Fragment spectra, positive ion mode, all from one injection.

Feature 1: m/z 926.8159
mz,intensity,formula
926.8125,100,C59H108NO6+ (precursor)
577.5179,22,C37H69O4+
627.5336,22,C41H71O4+
909.7893,18,C59H105O6+ (loss of NH3)
653.5494,18,C43H73O4+
603.5333,12,C39H71O4+
629.5497,3,C41H73O4+
315.2672,2,C22H35O+
888.8022,2,C56H106NO6+ (loss of C3H2)
605.5483,2,C39H73O4+
601.5173,2,C39H69O4+
339.2883,2,C21H39O3+
891.7759,2,C59H103O5+ (loss of H2O + NH3)
923.8377,1,
625.5170,1,C41H69O4+
575.5016,1,C37H67O4+
589.5168,1,C38H69O4+
297.2563,1,
599.5029,1,
313.2722,1,
289.2515,1,
What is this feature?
Level 3: TG 56:5 | C59H104O6 | [M+NH4]+. Eluted at 636 s.

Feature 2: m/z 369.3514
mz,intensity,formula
369.3516,100,C27H45+ (precursor)
161.1322,12,C12H17+
147.1164,12,C11H15+
135.1163,7,C10H15+
175.1474,5,C13H19+
149.1316,5,C11H17+
215.1787,4,C16H23+
133.1007,4,C10H13+
243.2099,4,C18H27+
95.0861,3,C7H11+
257.2254,3,C19H29+
259.2414,3,C19H31+
203.1786,3,C15H23+
119.0852,3,C9H11+
189.1629,3,C14H21+
109.1014,3,C8H13+
81.0708,3,
287.2730,3,C21H35+ (loss of C6H10)
121.1009,3,C9H13+
201.1628,3,C15H21+
233.2259,2,C17H29+
123.1164,2,C9H15+
229.1942,2,C17H25+
273.2568,2,C20H33+ (loss of C7H12)
163.1475,2,C12H19+
217.1946,2,C16H25+
159.1163,2,C12H15+
105.0700,2,C8H9+
107.0856,2,C8H11+
219.2103,2,C16H27+
93.0705,1,C7H9+
187.1475,1,C14H19+
247.2409,1,C18H31+
145.1003,1,C11H13+
83.0861,1,C6H11+
205.1946,1,C15H25+
Best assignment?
Ion formula C27H45+; adduct and structure open. (p = 1.00). Eluted at 637 s.

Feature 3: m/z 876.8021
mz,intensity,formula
603.5300,100,
577.5147,98,
876.7946,56,C55H106NO6+ (precursor)
859.7729,17,C55H103O6+ (loss of NH3)
575.5018,15,C37H67O4+
578.5291,14,
579.0836,11,
579.2721,10,
265.2521,8,C18H33O+
605.5339,8,
579.5262,8,
605.1381,8,
873.9916,7,
578.9242,5,
604.5625,5,C39H74NO3+
578.8871,4,
339.2888,4,C21H39O3+
575.6732,4,
601.6058,3,
239.2366,3,
579.4578,3,
579.6509,3,
605.3297,3,
313.2731,3,
Annotation?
triacylglycerol; TG 52:2; C55H102O6; [M+NH4]+. Eluted at 639 s.

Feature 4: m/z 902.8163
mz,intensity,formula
603.5309,100,C39H71O4+
902.8115,94,C57H108NO6+ (precursor)
605.5463,37,C39H73O4+
601.5172,35,C39H69O4+
629.5488,28,C41H73O4+
575.5020,18,C37H67O4+
577.5178,16,C37H69O4+
885.7886,15,C57H105O6+ (loss of NH3)
631.5640,4,
369.3501,4,
899.9189,3,
265.2519,3,
What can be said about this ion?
[M+NH4]+ of TG 54:3, C57H104O6 (rule-based lipid annotation). Eluted at 643 s.

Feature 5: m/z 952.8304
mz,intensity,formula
952.8326,100,C61H110NO6+ (precursor)
907.7729,24,C59H103O6+ (loss of C2H7N)
605.5495,20,C39H73O4+
631.5651,8,C41H75O4+
935.8050,6,C61H107O6+ (loss of NH3)
653.5493,4,C43H73O4+
651.5333,3,C43H71O4+
625.5163,3,C41H69O4+
577.5183,2,C37H69O4+
679.5640,2,C45H75O4+
313.2522,1,C22H33O+
603.5346,1,C39H71O4+
629.5480,1,C41H73O4+
623.5022,1,
655.5652,1,
627.5355,1,
339.2896,1,
Identity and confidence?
Level 3: TG 58:6 | C61H106O6 | [M+NH4]+. Eluted at 643 s.

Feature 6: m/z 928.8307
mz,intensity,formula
928.8308,100,C59H110NO6+ (precursor)
629.5500,20,C41H73O4+
631.5659,14,C41H75O4+
911.8059,8,C59H107O6+ (loss of NH3)
603.5338,7,C39H71O4+
601.5181,7,C39H69O4+
655.5659,7,C43H75O4+
577.5184,7,C37H69O4+
599.5027,5,C39H67O4+
605.5488,4,C39H73O4+
627.5342,4,C41H71O4+
893.7944,1,C59H105O5+ (loss of H2O + NH3)
370.3549,1,
339.2890,1,C21H39O3+
925.8544,1,
369.3506,1,C27H45+
579.5347,1,
317.2831,1,
633.5803,1,
Identity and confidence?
Level 3: TG 56:4 | C59H106O6 | [M+NH4]+. Eluted at 647 s.

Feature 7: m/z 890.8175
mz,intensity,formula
890.8178,100,C56H108NO6+ (precursor)
591.5340,30,C38H71O4+
617.5493,15,C40H73O4+
603.5339,14,C39H71O4+
577.5180,10,C37H69O4+
369.3520,9,C27H45+
593.5477,8,C38H73O4+
575.5016,5,C37H67O4+
589.5173,4,C38H69O4+
605.5471,2,C39H73O4+
631.5632,1,C41H75O4+
873.7858,1,C56H105O6+ (loss of NH3)
692.6335,1,
563.5020,1,
What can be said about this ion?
Lipid: TG 53:2 (C56H104O6, [M+NH4]+). Eluted at 648 s.

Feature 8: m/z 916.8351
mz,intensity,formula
916.8304,100,C58H110NO6+ (precursor)
617.5485,24,C40H73O4+
397.3821,20,C29H49+
619.5644,15,C40H75O4+
601.5157,13,C39H69O4+
603.5330,8,C39H71O4+
898.8934,5,
899.8027,3,C58H107O6+ (loss of NH3)
615.5327,3,C40H71O4+
589.5202,3,C38H69O4+
629.5485,2,C41H73O4+
643.5652,2,C42H75O4+
718.6480,2,
631.5643,2,C41H75O4+
591.5316,2,C38H71O4+
369.3502,1,C27H45+
612.8829,1,
575.5026,1,C37H67O4+
573.4874,1,
587.4981,1,
645.5784,1,
264.2679,1,
Identity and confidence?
Lipid: TG 55:3 (C58H106O6, [M+NH4]+). Eluted at 651 s.

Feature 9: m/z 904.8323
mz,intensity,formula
904.8289,100,C57H110NO6+ (precursor)
605.5483,63,C39H73O4+
631.5656,40,C41H75O4+
603.5342,39,C39H71O4+
577.5187,27,C37H69O4+
607.5646,17,C39H75O4+
575.5031,16,C37H67O4+
579.5336,3,C37H71O4+
887.8063,3,C57H107O6+ (loss of NH3)
633.5797,3,C41H77O4+
What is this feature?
triacylglycerol; TG 54:2; C57H106O6; [M+NH4]+. Eluted at 655 s.

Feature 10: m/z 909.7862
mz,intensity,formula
909.7887,100,C57H106NaO6+ (precursor)
605.5502,22,C39H73O4+
631.5654,12,
603.5353,11,C39H71O4+
577.5182,7,
607.5643,5,
904.8314,5,
575.5024,5,
906.8790,1,
633.5824,1,
What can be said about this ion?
Tentative composition C57H106NaO6+. Eluted at 655 s.

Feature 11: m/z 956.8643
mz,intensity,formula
956.8651,100,C61H114NO6+ (precursor)
659.5972,16,C43H79O4+
935.8032,13,
657.5807,10,C43H77O4+
939.8364,7,C61H111O6+ (loss of NH3)
599.5031,6,C39H67O4+
601.5172,5,C39H69O4+
629.5496,5,C41H73O4+
631.5653,4,C41H75O4+
871.7715,4,C56H103O6+ (loss of C5H11N)
633.5811,3,C41H77O4+
627.5331,3,C41H71O4+
655.5663,2,C43H75O4+
605.5502,1,C39H73O4+
683.5953,1,C45H79O4+
603.5342,1,C39H71O4+
921.8273,1,C61H109O5+ (loss of H2O + NH3)
661.6107,1,
Annotation?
Level 3: TG 58:4 | C61H110O6 | [M+NH4]+. Eluted at 659 s.

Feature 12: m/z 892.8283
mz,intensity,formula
892.8323,100,C56H110NO6+ (precursor)
383.3662,28,C28H47+
619.5644,21,C40H75O4+
593.5480,20,C38H73O4+
369.3511,18,C27H45+
577.5156,15,C37H69O4+
591.5308,12,C38H71O4+
706.6403,9,
605.5489,8,C39H73O4+
690.6231,8,
857.7194,4,
845.6771,4,
633.5816,4,C41H77O4+
563.5115,3,
579.5246,3,
621.5794,3,C40H77O4+
875.7382,2,
339.0877,2,
549.4899,2,
565.5244,2,
243.2068,1,
706.5501,1,
668.6375,1,
647.5588,1,
257.2253,1,
247.2392,1,
594.5744,1,
537.4813,1,
563.4922,1,
Which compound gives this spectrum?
triacylglycerol; TG 53:1; C56H106O6; [M+NH4]+. Eluted at 661 s.

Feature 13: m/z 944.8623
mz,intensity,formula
944.8631,100,C60H114NO6+ (precursor)
645.5795,17,C42H77O4+
647.5949,17,C42H79O4+
601.5179,14,C39H69O4+
936.8066,5,
617.5494,4,C40H73O4+
936.8898,3,
671.5980,3,C44H79O4+
927.8353,3,C60H111O6+ (loss of NH3)
575.4991,3,
629.5469,2,C41H73O4+
603.5309,2,C39H71O4+
631.5637,2,C41H75O4+
892.8262,2,C60H108O4+•
643.5641,1,C42H75O4+
857.7365,1,
589.5107,1,
657.5792,1,
937.8180,1,
263.2357,1,
619.5643,1,
659.5938,1,
Annotation?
[M+NH4]+ of TG 57:3, C60H110O6 (rule-based lipid annotation). Eluted at 662 s.

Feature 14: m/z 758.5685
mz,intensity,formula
758.5681,100,C42H81NO8P+ (precursor)
184.0726,27,C5H15NO4P+
673.5892,25,
369.3479,3,
305.2419,1,
Best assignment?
phosphatidylcholine; PC 34:2; C42H80NO8P; [M+H]+. Eluted at 664 s.

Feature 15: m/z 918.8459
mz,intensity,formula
918.8447,100,C58H112NO6+ (precursor)
758.5659,59,
621.5812,14,C40H77O4+
645.5790,11,C42H77O4+
575.5021,11,C37H67O4+
619.5645,10,C40H75O4+
184.0728,6,
603.5333,5,C39H71O4+
617.5486,5,C40H73O4+
605.5489,3,C39H73O4+
589.5191,2,C38H69O4+
631.5657,2,C41H75O4+
673.5905,2,
614.8968,2,
659.5981,2,
What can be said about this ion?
triacylglycerol; TG 55:2; C58H108O6; [M+NH4]+. Eluted at 664 s.

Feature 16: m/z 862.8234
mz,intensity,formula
565.5542,100,C37H73O3+
862.8203,67,C55H108NO5+ (precursor)
589.5546,49,
575.5018,15,
561.5225,10,C37H69O3+
563.5383,9,
845.7947,9,
603.5317,5,
Identity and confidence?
Lipid TG O-52:2 (C55H104O5, [M+NH4]+), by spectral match. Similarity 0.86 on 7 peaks. Eluted at 666 s.

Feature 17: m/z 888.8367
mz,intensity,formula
888.8358,100,C57H110NO5+ (precursor)
591.5695,96,C39H75O3+
589.5543,67,C39H73O3+
871.8090,21,C57H107O5+ (loss of NH3)
601.5176,19,
565.5535,13,C37H73O3+
615.5701,9,C41H75O3+
593.5854,8,C39H77O3+
862.8193,6,C55H108NO5+ (loss of C2H2)
617.5856,5,C41H77O3+
561.5238,5,C37H69O3+
587.5385,3,
Identity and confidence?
Tentative composition C57H110NO5+. Eluted at 667 s.

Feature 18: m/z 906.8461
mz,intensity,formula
906.8474,100,C57H112NO6+ (precursor)
633.5816,30,C41H77O4+
577.5188,28,C37H69O4+
607.5657,25,C39H75O4+
605.5500,11,C39H73O4+
579.5327,1,C37H71O4+
Identity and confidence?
Lipid: TG 54:1 (C57H108O6, [M+NH4]+). Only the total of carbons and double bonds is known. Eluted at 668 s.

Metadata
Organism or sample type: Mus musculus
Sample metadata: treatment: maternal Western diet plus BPA; material: plasma; time: 10 months
Title: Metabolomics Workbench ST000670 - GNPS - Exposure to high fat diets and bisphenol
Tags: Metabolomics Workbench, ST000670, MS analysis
